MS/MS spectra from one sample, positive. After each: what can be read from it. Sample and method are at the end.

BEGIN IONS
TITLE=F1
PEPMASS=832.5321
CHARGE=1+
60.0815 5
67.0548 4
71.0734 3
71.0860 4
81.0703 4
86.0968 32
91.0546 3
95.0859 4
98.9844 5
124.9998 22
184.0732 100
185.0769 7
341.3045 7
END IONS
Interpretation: No annotation. RT 197 s.

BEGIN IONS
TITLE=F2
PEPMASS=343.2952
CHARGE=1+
57.0706 12 C4H9+
67.0548 4 C5H7+
71.0861 6 C5H11+
81.0704 7 C6H9+
85.1015 4
91.0546 3
93.0701 4
95.0858 8 C7H11+
109.1013 5 C8H13+
240.2318 100 C15H30NO+
241.2351 17
END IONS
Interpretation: The ion is C19H39N2O3+. Class: Carboxylic acids and derivatives. RT 162 s.

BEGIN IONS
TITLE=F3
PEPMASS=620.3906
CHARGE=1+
57.0706 4
60.0814 7 C3H10N+
67.0548 6 C5H7+
79.0547 3
81.0339 5 C5H5O+
81.0703 5 C6H9+
86.0968 32 C5H12N+
95.0859 4
98.9845 5 H4O4P+
124.9998 20 C2H6O4P+
184.0732 100 C5H15NO4P+
361.2726 6
463.3402 3
481.3517 5
620.3924 6 precursor
END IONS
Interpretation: The ion is C31H59NO9P+. Class: Glycerophospholipids. RT 182 s.

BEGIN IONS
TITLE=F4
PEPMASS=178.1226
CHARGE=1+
58.0658 29 C3H8N+
67.0548 13 C5H7+
79.0546 15 C6H7+ (C5H9NO lost)
81.0702 16 C6H9+ (C5H7NO lost)
88.0220 28
91.0546 55 C7H7+ (C4H9NO lost)
95.0606 14
105.0700 18 C8H9+ (C3H7NO lost)
108.0448 25 C6H6NO+ (C5H10 lost)
119.0492 68 C8H7O+ (C3H9N lost)
120.0805 13 C8H10N+ (C3H6O lost)
132.0807 23 C9H10N+ (C2H6O lost)
134.0603 15 C8H8NO+ (C3H8 lost)
137.0817 14
152.0707 18
155.9744 22
162.0907 16 C10H12NO+ (CH4 lost)
178.1221 100 precursor
END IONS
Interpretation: The ion is C11H16NO+. RT 206 s.
Structure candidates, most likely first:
  Deterenol, CC(C)NCC(O)c1ccc(O)cc1 as [M+H-H2O]+, p=25%
  Phenmetrazine, CC1NCCOC1c1ccccc1 as [M+H]+, p=4%
  not listed, p=71%

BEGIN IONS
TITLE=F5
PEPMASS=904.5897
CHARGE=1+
67.0548 68 C5H7+
69.0704 39 C5H9+
71.0861 31 C5H11+
79.0547 32 C6H7+
81.0703 70 C6H9+
83.0860 25 C6H11+
86.0968 30 C5H12N+
91.0546 42 C7H7+
93.0702 35 C7H9+
95.0857 65 C7H11+
105.0701 22 C8H9+
109.1013 22 C8H13+
184.0731 100 C5H15NO4P+
341.3039 28
603.5326 50
604.5383 24
627.5335 63
628.5371 26
END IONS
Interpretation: Tentative composition C47H87NO13P+. RT 228 s.

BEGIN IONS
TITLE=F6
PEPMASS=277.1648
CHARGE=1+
56.9654 32
57.0705 26 C4H9+
67.0548 35 C5H7+
69.0704 66 C5H9+
79.0547 81 C6H7+
81.0704 85 C6H9+
91.0546 27 C7H7+
93.0703 26 C7H9+
95.0858 28 C7H11+
97.0650 64 C6H9O+
99.0807 50 C6H11O+
117.0909 29 C6H13O2+
125.0597 57 C7H9O2+
135.1014 32 C6H15O3+
143.0702 100 C7H11O3+
149.0232 65
213.9220 22
254.9098 36
END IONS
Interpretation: Ion C13H25O6+, likely [M+H]+ of C13H24O6; structure open. RT 136 s.

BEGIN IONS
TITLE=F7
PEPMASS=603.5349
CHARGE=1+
55.0549 23 C4H7+
57.0706 50 C4H9+
67.0548 87 C5H7+
69.0704 29 C5H9+
71.0861 33 C5H11+
79.0547 24 C6H7+
81.0703 92 C6H9+
83.0859 21 C6H11+
85.1016 17 C6H13+
91.0546 13 C7H7+
93.0702 22 C7H9+
95.0858 72 C7H11+
97.1015 16 C7H13+
107.0857 10 C8H11+
109.1013 29 C8H13+
123.1168 14 C9H15+
264.2677 13
603.5338 100 precursor
END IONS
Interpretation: The ion is C39H71O4+. Class: Glycerolipids. RT 249 s.

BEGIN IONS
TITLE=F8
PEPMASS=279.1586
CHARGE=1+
55.0549 3 C4H7+
57.0706 21 C4H9+
67.0549 8 C5H7+
69.0705 4 C5H9+
71.0861 3
79.0547 5 C6H7+
81.0703 11 C6H9+
91.0545 4
93.0701 5
95.0858 9 C7H11+
109.1015 5 C8H13+
121.0286 4 C7H5O2+
149.0232 100 C8H5O3+
150.0267 8
219.0567 4
END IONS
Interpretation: C16H22O4, [M+H]+: Dibutyl phthalate or an isomer (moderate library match). CCCCOC(=O)c1ccccc1C(=O)OCCCC. Compound class: Benzenoids > Benzene and substituted derivatives. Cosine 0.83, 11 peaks. RT 185 s.

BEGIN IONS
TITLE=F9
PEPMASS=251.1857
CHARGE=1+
55.0549 5 C4H7+
56.9655 4
57.0342 8 C3H5O+
57.0706 4 C4H9+
59.0498 100 C3H7O+
67.0549 8 C5H7+
69.0704 8 C5H9+
79.0546 5 C6H7+
81.0703 9 C6H9+
91.0544 5 C7H7+
93.0701 6 C7H9+
95.0860 8 C7H11+
105.0698 4 C8H9+
109.1011 6 C8H13+
117.0912 17 C6H13O2+
136.0619 7
191.0700 8
200.9181 4
END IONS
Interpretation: Ion C12H27O5+, likely [M+H]+ of C12H26O5; structure open. Class: Organooxygen compounds. RT 141 s.
Structure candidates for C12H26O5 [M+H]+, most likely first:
  Tetrapropylene glycol, CC(O)COC(C)COC(C)COC(C)CO, p=48%
  CC(O)COCC(C)OC(C)COCC(C)O, p=5%
  1-[2-[2-(2-hydroxypropoxy)propoxy]propoxy]propan-2-ol, CC(O)COCC(C)OCC(C)OCC(C)O, p=4%
  CC(O)COC(C)COCC(C)OCC(C)O, p=4%
  not listed, p=39%

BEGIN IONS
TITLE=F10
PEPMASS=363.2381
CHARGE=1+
55.0550 10 C4H7+
57.0706 9 C4H9+
67.0549 10 C5H7+
69.0704 100 C5H9+
70.0741 7
81.0703 45 C6H9+
95.0860 9 C7H11+
97.0651 24 C6H9O+
99.0808 11 C6H11O+
109.1014 8 C8H13+
115.0755 67 C6H11O2+
117.0910 14 C6H13O2+
119.0857 10 C9H11+
135.1016 60 C6H15O3+
151.0728 6
231.1585 40
315.0258 7
338.9105 8
END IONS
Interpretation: Ion C18H35O7+, likely [M+H]+ of C18H34O7; structure open. Class: Fatty Acyls. RT 150 s.
Structure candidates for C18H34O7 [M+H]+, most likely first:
  CCC(CO)(COC(=O)CCCCCO)COC(=O)CCCCCO, p=39%
  CCCC(O)CC(=O)OCC(CC)(CO)COC(=O)CC(O)CCC, p=4%
  CCC(O)CCC(=O)OCC(CC)(CO)COC(=O)CCC(O)CC, p=3%
  not listed, p=54%

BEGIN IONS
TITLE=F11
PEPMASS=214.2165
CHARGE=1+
55.0550 3 C4H7+
57.0706 7 C4H9+
58.0294 4 C2H4NO+
61.0111 3
69.0705 3 C5H9+
70.0656 3 C4H8N+
71.0496 3 C4H7O+
71.0861 3 C5H11+
72.0813 3 C4H10N+
81.0703 3 C6H9+
84.0812 3 C5H10N+
88.0761 10 C4H10NO+
95.0858 4 C7H11+
102.0916 9 C5H12NO+
116.1072 4 C6H14NO+ (C7H14 lost)
126.0912 3
198.1129 4
214.2162 100 precursor
END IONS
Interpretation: Ion C13H28NO+, likely [M+H]+ of C13H27NO; structure open. RT 179 s.
Structure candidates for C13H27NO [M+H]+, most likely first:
  N-methyldodecanamide, CCCCCCCCCCCC(=O)NC, p=40%
  Tridecanamide, CCCCCCCCCCCCC(N)=O, p=13%
  not listed, p=47%

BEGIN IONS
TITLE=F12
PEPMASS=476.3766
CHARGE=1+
55.0549 3
57.0706 12 C4H9+
67.0548 7 C5H7+
69.0704 3
71.0861 9 C5H11+
79.0547 7 C6H7+
81.0341 7 C5H5O+
81.0704 9 C6H9+
83.0859 5 C6H11+
85.1015 5 C6H13+
95.0858 8 C7H11+
97.1014 3
108.0115 8 C2H6NO2S+
109.0650 3
109.1012 3
126.0219 100 C2H8NO3S+
137.0597 10 C8H9O2+
END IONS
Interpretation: The ion is C26H54NO4S+. Class: Fatty Acyls. RT 192 s.

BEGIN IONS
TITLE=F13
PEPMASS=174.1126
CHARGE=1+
59.0498 15 C3H7O+
70.0657 11 C4H8N+
72.0813 15 C4H10N+
84.0447 11 C4H6NO+ (C4H10O2 lost)
86.0603 11 C4H8NO+ (C4H8O2 lost)
86.0968 100 C5H12N+ (C3H4O3 lost)
91.0546 11 C7H7+ (CH9NO3 lost)
105.0700 11
119.0855 10
122.0192 25
126.0913 10 C7H12NO+ (CH4O2 lost)
128.0704 20 C6H10NO2+ (C2H6O lost)
128.1069 30 C7H14NO+ (CH2O2 lost)
130.0393 11
132.1017 23 C6H14NO2+ (C2H2O lost)
149.9401 10
150.0140 21
174.1122 13 precursor
END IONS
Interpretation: Ion C8H16NO3+, likely [M+H]+ of C8H15NO3; structure open. Class: Carboxylic acids and derivatives. RT 165 s.
Structure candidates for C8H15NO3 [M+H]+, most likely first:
  N-Acetyl-allo-isoleucine, CCC(C)C(NC(C)=O)C(=O)O, p=25%
  N-acetyl-l-leucine, CC(=O)NC(CC(C)C)C(=O)O, p=11%
  N-acetyl-d-norleucine, CCCCC(NC(C)=O)C(=O)O, p=5%
  not listed, p=59%

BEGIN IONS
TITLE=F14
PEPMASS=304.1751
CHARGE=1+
57.0705 6 C4H9+
58.0658 30
60.0450 7
67.0548 9 C5H7+
69.0341 12 C4H5O+
69.0703 5 C5H9+
81.0704 9 C6H9+
88.0395 9
91.0546 100 C7H7+
92.0580 7
93.0704 7 C7H9+
95.0858 9 C7H11+
105.0700 5 C8H9+
113.0598 100 C6H9O2+
114.0631 6
212.2369 25
284.2942 6
302.3046 9
END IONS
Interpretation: The ion is C14H26NO6+. RT 172 s.

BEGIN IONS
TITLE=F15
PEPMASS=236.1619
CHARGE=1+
55.0549 16 C4H7+
57.0706 31 C4H9+
67.0547 21 C5H7+
69.0703 16 C5H9+
81.0340 13 C5H5O+
81.0705 23 C6H9+
84.0812 11 C5H10N+
91.0546 13 C7H7+
93.0703 16 C7H9+
95.0859 19 C7H11+
105.0702 13 C8H9+
107.0857 15 C8H11+
112.1121 14 C7H14N+
120.0809 12 C8H10N+
179.1066 12
192.0652 25
193.9301 13
236.1616 100 precursor
END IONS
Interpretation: The ion is C12H23NNaO2+. Another ion of the same compound would help confirm this. RT 158 s.

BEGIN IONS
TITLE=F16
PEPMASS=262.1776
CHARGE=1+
67.0549 21 C5H7+
69.0705 8 C5H9+
81.0341 4 C5H5O+
81.0703 13 C6H9+
83.0861 5 C6H11+
91.0544 9 C7H7+
93.0701 11 C7H9+
95.0495 3 C6H7O+
95.0857 18 C7H11+
105.0703 14 C8H9+
107.0857 11 C8H11+
109.1009 5 C8H13+
119.0853 7 C9H11+
121.1013 4 C9H13+
133.1011 7 C10H13+
149.0231 8
245.2259 7
262.1771 100 precursor
END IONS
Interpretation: The ion is C14H25NNaO2+. Another ion of the same compound would help confirm this. RT 164 s.

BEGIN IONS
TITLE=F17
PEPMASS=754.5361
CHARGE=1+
55.0550 40 C4H7+
57.0706 87 C4H9+
67.0548 100 C5H7+
69.0704 50 C5H9+
71.0860 61 C5H11+
79.0547 59 C6H7+
81.0703 90 C6H9+
85.1017 28 C6H13+
91.0546 96 C7H7+
93.0702 53 C7H9+
95.0858 73 C7H11+
105.0700 48 C8H9+
119.0855 33 C9H11+
327.2883 55
361.2728 51
362.2754 34
613.5165 95
614.5203 48
END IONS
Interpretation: The ion is C42H77NO8P+. Class: Glycerophospholipids. RT 240 s.

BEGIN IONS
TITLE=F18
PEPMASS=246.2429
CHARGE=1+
57.0705 7 C4H9+
69.0704 2 C5H9+
70.0657 12
71.0861 2 C5H11+
81.0705 2 C6H9+
84.0811 2
88.0761 16
91.0545 3
93.0702 2 C7H9+
102.0915 5
106.0864 8
113.0347 10
124.0869 13
142.0320 3
228.1219 2
228.2319 6 C14H30NO+ (H2O lost)
230.1385 2
246.2422 100 precursor
END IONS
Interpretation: The ion is C14H32NO2+. RT 154 s.

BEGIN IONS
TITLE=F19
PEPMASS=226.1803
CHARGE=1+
55.0549 46 C4H7+
57.0706 31 C4H9+
67.0548 36 C5H7+
69.0705 43 C5H9+
79.0546 26 C6H7+
81.0703 62 C6H9+
83.0860 45 C6H11+
90.9768 17
91.0547 16 C7H7+
93.0702 31 C7H9+
95.0859 46 C7H11+
97.1015 24 C7H13+
107.0858 30 C8H11+
121.1013 23 C9H13+
163.1478 26 C12H19+ (CH5NO2 lost)
180.1743 49 C12H22N+ (CH2O2 lost)
209.1533 23 C13H21O2+ (NH3 lost)
226.1797 100 precursor
END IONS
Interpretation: The ion is C13H24NO2+. RT 157 s.

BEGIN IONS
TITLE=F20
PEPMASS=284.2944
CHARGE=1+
55.0550 19 C4H7+
57.0706 28 C4H9+
67.0548 12 C5H7+
69.0705 29 C5H9+
71.0861 13 C5H11+
81.0704 20 C6H9+
83.0859 14 C6H11+
88.0762 17
93.0703 11 C7H9+
95.0857 17 C7H11+
97.1016 11 C7H13+
107.0857 11 C8H11+
109.1015 10 C8H13+
119.0859 15
121.1013 10 C9H13+
151.0613 17
161.0955 14
284.2945 100 precursor
END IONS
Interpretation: The ion is C18H38NO+. RT 203 s.

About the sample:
Acquired on: Q Exactive Plus
Run type: pooled QC
Method: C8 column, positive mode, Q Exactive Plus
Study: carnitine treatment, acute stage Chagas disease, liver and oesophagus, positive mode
Tags: Chagas disease, treatment, carnitine, benznidazole, liver, oesophagus
